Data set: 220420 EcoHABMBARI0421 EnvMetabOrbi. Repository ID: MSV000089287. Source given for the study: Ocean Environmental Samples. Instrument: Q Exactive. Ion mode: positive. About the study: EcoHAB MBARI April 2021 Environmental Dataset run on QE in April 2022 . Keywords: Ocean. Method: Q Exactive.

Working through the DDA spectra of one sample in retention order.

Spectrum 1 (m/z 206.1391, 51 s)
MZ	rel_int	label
84.045	0.29	C4H6NO+
90.977	0.63
98.060	0.29	C5H8NO+
111.044	0.79	C6H7O2+ (loss of C3H13NO2)
126.055	0.42	C6H8NO2+ (loss of C3H12O2)
128.071	1.00	C6H10NO2+ (loss of C3H10O2)
170.081	0.89
174.113	0.36	C8H16NO3+ (loss of CH4O)
188.092	0.29
206.139	0.68	C9H20NO4+ (precursor)
Result: Composition C9H20NO4+; not identified further.

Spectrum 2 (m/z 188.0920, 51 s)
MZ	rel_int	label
83.049	0.39	C5H7O+
84.045	0.40	C4H6NO+
85.029	0.22	C4H5O2+
110.060	0.19	C6H8NO+ (loss of C2H6O3)
111.044	0.70	C6H7O2+ (loss of C2H7NO2)
126.055	0.56	C6H8NO2+ (loss of C2H6O2)
128.071	1.00	C6H10NO2+ (loss of C2H4O2)
146.081	0.14	C6H12NO3+ (loss of C2H2O)
170.081	0.46	C8H12NO3+ (loss of H2O)
188.092	0.16	C8H14NO4+ (precursor)
Result: Composition C8H14NO4+; not identified further. Likely class: Organooxygen compounds.

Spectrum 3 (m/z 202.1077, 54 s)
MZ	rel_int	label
83.049	0.56	C5H7O+
98.060	0.65	C5H8NO+
99.044	0.63	C5H7O2+
110.060	0.53	C6H8NO+ (loss of C3H8O3)
111.044	0.70	C6H7O2+ (loss of C3H9NO2)
125.060	0.70	C7H9O2+ (loss of C2H7NO2)
128.071	1.00	C6H10NO2+ (loss of C3H6O2)
140.071	0.60	C7H10NO2+ (loss of C2H6O2)
142.086	0.96	C7H12NO2+ (loss of C2H4O2)
202.107	0.68	C9H16NO4+ (precursor)
Result: Composition C9H16NO4+; not identified further.

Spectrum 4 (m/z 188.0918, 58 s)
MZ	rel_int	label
83.049	0.17	C5H7O+
84.045	0.89	C4H6NO+
85.029	0.19	C4H5O2+
110.060	0.09	C6H8NO+ (loss of C2H6O3)
111.044	0.33	C6H7O2+ (loss of C2H7NO2)
126.055	1.00	C6H8NO2+ (loss of C2H6O2)
128.071	0.43	C6H10NO2+ (loss of C2H4O2)
146.081	0.10	C6H12NO3+ (loss of C2H2O)
170.081	0.19	C8H12NO3+ (loss of H2O)
188.092	0.18	C8H14NO4+ (precursor)
Result: Composition C8H14NO4+; not identified further. May be an in-source fragment.

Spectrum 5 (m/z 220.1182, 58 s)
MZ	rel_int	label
83.049	0.38	C5H7O+
84.045	0.37	C4H6NO+
85.029	0.50	C4H5O2+
110.060	0.34	C6H8NO+
111.044	0.76	C6H7O2+
126.055	0.56	C6H8NO2+ (loss of C3H10O3)
128.071	1.00	C6H10NO2+ (loss of C3H8O3)
152.071	0.32	C8H10NO2+ (loss of CH8O3)
170.081	0.94	C8H12NO3+ (loss of CH6O2)
188.092	0.47	C8H14NO4+ (loss of CH4O)
Result: Likely formula C9H17NO5 ([M+H]+, ion C9H18NO5+). Likely class: Organooxygen compounds.

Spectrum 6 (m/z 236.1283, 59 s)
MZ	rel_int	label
84.045	0.03	C4H6NO+
111.044	0.02	C6H7O2+
126.055	0.09	C6H8NO2+
140.071	0.02	C7H10NO2+ (loss of C6H8O)
168.066	0.03	C8H10NO3+ (loss of C5H8)
176.107	0.03	C11H14NO+ (loss of C2H4O2)
186.076	0.02
204.087	0.03
218.118	0.05	C13H16NO2+ (loss of H2O)
236.128	1.00	C13H18NO3+ (precursor)
Result: Composition C13H18NO3+; not identified further.

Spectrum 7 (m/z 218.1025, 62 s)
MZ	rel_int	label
84.045	0.54	C4H6NO+
85.029	0.44	C4H5O2+
98.060	0.33	C5H8NO+
126.055	1.00	C6H8NO2+ (loss of C3H8O3)
138.055	0.29	C7H8NO2+ (loss of C2H8O3)
140.071	0.46	C7H10NO2+ (loss of C2H6O3)
158.082	0.11	C7H12NO3+ (loss of C2H4O2)
168.066	0.18	C8H10NO3+ (loss of CH6O2)
170.081	0.10	C8H12NO3+ (loss of CH4O2)
186.076	0.09	C8H12NO4+ (loss of CH4O)
Result: Composition C9H16NO5+; not identified further.

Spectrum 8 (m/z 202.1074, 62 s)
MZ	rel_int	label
83.049	1.00	C5H7O+
86.060	0.48	C4H8NO+
99.044	0.45	C5H7O2+
110.060	0.70	C6H8NO+ (loss of C3H8O3)
111.044	0.63	C6H7O2+ (loss of C3H9NO2)
125.060	0.54	C7H9O2+ (loss of C2H7NO2)
128.071	0.79	C6H10NO2+ (loss of C3H6O2)
142.086	0.59	C7H12NO2+ (loss of C2H4O2)
152.071	0.45	C8H10NO2+ (loss of CH6O2)
202.107	0.78	C9H16NO4+ (precursor)
Result: Composition C9H16NO4+; not identified further.

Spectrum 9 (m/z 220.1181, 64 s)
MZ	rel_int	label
83.049	0.31	C5H7O+
84.045	0.64	C4H6NO+
85.029	0.19	C4H5O2+
110.060	0.25	C6H8NO+
111.044	0.44	C6H7O2+
126.055	1.00	C6H8NO2+ (loss of C3H10O3)
128.071	0.58	C6H10NO2+ (loss of C3H8O3)
170.081	0.46	C8H12NO3+ (loss of CH6O2)
188.092	0.32	C8H14NO4+ (loss of CH4O)
202.107	0.17	C9H16NO4+ (loss of H2O)
Result: Likely formula C9H17NO5 ([M+H]+, ion C9H18NO5+).

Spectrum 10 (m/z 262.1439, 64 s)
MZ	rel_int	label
85.029	0.02	C4H5O2+
98.060	0.02	C5H8NO+
125.060	0.02	C7H9O2+
126.055	0.02	C6H8NO2+
184.097	0.03	C9H14NO3+ (loss of C6H6)
216.102	0.04	C13H14NO2+ (loss of C2H6O)
230.102	0.02
244.096	0.02
244.137	0.03
262.144	1.00	C15H20NO3+ (precursor)
Result: Composition C15H20NO3+; not identified further.
Structure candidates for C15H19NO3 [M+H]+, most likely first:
- O=C1C=C2C(CCN3C(=O)CC4CCCCC243)CO1 0.12
- other 0.88

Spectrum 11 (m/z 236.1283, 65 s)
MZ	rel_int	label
88.076	0.02	C4H10NO+
111.044	0.01	C6H7O2+
162.092	0.02	C10H12NO+ (loss of C3H6O2)
176.107	0.03	C11H14NO+ (loss of C2H4O2)
190.086	0.01	C11H12NO2+ (loss of C2H6O)
190.122	0.02	C12H16NO+ (loss of CH2O2)
192.102	0.01	C11H14NO2+ (loss of C2H4O)
218.080	0.02
218.118	0.05	C13H16NO2+ (loss of H2O)
236.129	1.00	C13H18NO3+ (precursor)
Result: Composition C13H18NO3+; not identified further.

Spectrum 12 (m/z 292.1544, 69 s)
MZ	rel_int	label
95.050	0.01	C6H7O+
126.055	0.03	C6H8NO2+
139.075	0.01	C8H11O2+
156.102	0.01	C8H14NO2+
215.102	0.03
246.150	0.01	C15H20NO2+ (loss of CH2O2)
274.110	0.02
274.145	0.02	C16H20NO3+ (loss of H2O)
275.104	0.01
292.155	1.00	C16H22NO4+ (precursor)
Result: Composition C16H22NO4+; not identified further.

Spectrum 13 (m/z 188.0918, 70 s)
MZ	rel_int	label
83.049	0.07	C5H7O+
84.045	0.94	C4H6NO+
86.060	0.04
110.060	0.05	C6H8NO+ (loss of C2H6O3)
111.044	0.11	C6H7O2+ (loss of C2H7NO2)
126.055	1.00	C6H8NO2+ (loss of C2H6O2)
128.071	0.21	C6H10NO2+ (loss of C2H4O2)
146.081	0.08	C6H12NO3+ (loss of C2H2O)
170.081	0.09	C8H12NO3+ (loss of H2O)
188.092	0.11	C8H14NO4+ (precursor)
Result: Composition C8H14NO4+; not identified further.

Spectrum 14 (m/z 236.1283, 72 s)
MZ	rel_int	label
88.076	0.02	C4H10NO+
111.044	0.01	C6H7O2+
126.055	0.02	C6H8NO2+
176.106	0.02
190.087	0.02	C11H12NO2+ (loss of C2H6O)
190.124	0.01	C12H16NO+ (loss of CH2O2)
192.103	0.02	C11H14NO2+ (loss of C2H4O)
218.081	0.02
218.118	0.05	C13H16NO2+ (loss of H2O)
236.129	1.00	C13H18NO3+ (precursor)
Result: Composition C13H18NO3+; not identified further.

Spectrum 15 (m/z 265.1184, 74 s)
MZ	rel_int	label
84.045	0.15	C4H6NO+
111.044	0.05	C6H7O2+
126.055	0.64	C6H8NO2+
128.071	0.06	C6H10NO2+
170.081	0.12	C8H12NO3+ (loss of C5H5NO)
188.092	0.62	C8H14NO4+ (loss of C5H3N)
202.107	0.06
218.984	0.11
247.108	0.26	C13H15N2O3+ (loss of H2O)
265.120	1.00	C13H17N2O4+ (precursor)
Result: Composition C13H17N2O4+; not identified further.

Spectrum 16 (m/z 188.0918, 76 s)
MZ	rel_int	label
84.045	0.81	C4H6NO+
86.060	0.03
111.044	0.05	C6H7O2+ (loss of C2H7NO2)
114.055	0.05	C5H8NO2+ (loss of C3H6O2)
126.055	1.00	C6H8NO2+ (loss of C2H6O2)
128.071	0.17	C6H10NO2+ (loss of C2H4O2)
146.081	0.07	C6H12NO3+ (loss of C2H2O)
156.066	0.03
170.081	0.04
188.092	0.10	C8H14NO4+ (precursor)
Result: Composition C8H14NO4+; not identified further.

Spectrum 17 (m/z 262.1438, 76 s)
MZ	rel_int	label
124.076	0.01	C7H10NO+
125.060	0.01	C7H9O2+
126.055	0.01	C6H8NO2+
152.071	0.01	C8H10NO2+
170.081	0.01	C8H12NO3+ (loss of C7H8)
184.097	0.02	C9H14NO3+ (loss of C6H6)
216.102	0.03	C13H14NO2+ (loss of C2H6O)
244.096	0.03
244.135	0.03
262.144	1.00	C15H20NO3+ (precursor)
Result: Composition C15H20NO3+; not identified further.
Structure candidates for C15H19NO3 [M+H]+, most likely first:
- O=C1C=C2C(CCN3C(=O)CC4CCCCC243)CO1 0.23
- COc1cc2c(o1)CCN1C(=O)CC3CCCCC231 0.04
- O=CC1=CN2C(c3ccoc3)CCC(CO)C2CC1 0.04
- O=C1C=C2CCN3C(=O)CC4CCCCC43C2CO1 0.03
- other 0.66

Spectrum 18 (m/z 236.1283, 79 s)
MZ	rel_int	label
88.076	0.02	C4H10NO+
132.102	0.02	C6H14NO2+
146.082	0.02	C6H12NO3+ (loss of C7H6)
176.106	0.02	C11H14NO+ (loss of C2H4O2)
190.087	0.02	C11H12NO2+ (loss of C2H6O)
190.121	0.02
192.102	0.02	C11H14NO2+ (loss of C2H4O)
218.081	0.03
218.118	0.06	C13H16NO2+ (loss of H2O)
236.129	1.00	C13H18NO3+ (precursor)
Result: Composition C13H18NO3+; not identified further.

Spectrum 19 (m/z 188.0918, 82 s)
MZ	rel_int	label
84.045	0.88	C4H6NO+
111.044	0.07	C6H7O2+ (loss of C2H7NO2)
114.055	0.04	C5H8NO2+ (loss of C3H6O2)
126.055	1.00	C6H8NO2+ (loss of C2H6O2)
128.071	0.17	C6H10NO2+ (loss of C2H4O2)
146.081	0.08	C6H12NO3+ (loss of C2H2O)
156.066	0.04
170.081	0.04	C8H12NO3+ (loss of H2O)
188.092	0.09	C8H14NO4+ (precursor)
Result: Composition C8H14NO4+; not identified further.

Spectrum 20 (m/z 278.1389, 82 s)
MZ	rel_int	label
83.049	0.01	C5H7O+
99.044	0.02	C5H7O2+
218.116	0.02
232.096	0.02	C13H14NO3+ (loss of C2H6O)
232.133	0.02	C14H18NO2+ (loss of CH2O2)
250.108	0.02	C13H16NO4+ (loss of C2H4)
260.094	0.02
260.129	0.03	C15H18NO3+ (loss of H2O)
261.124	0.02
278.140	1.00	C15H20NO4+ (precursor)
Result: Composition C15H20NO4+; not identified further.
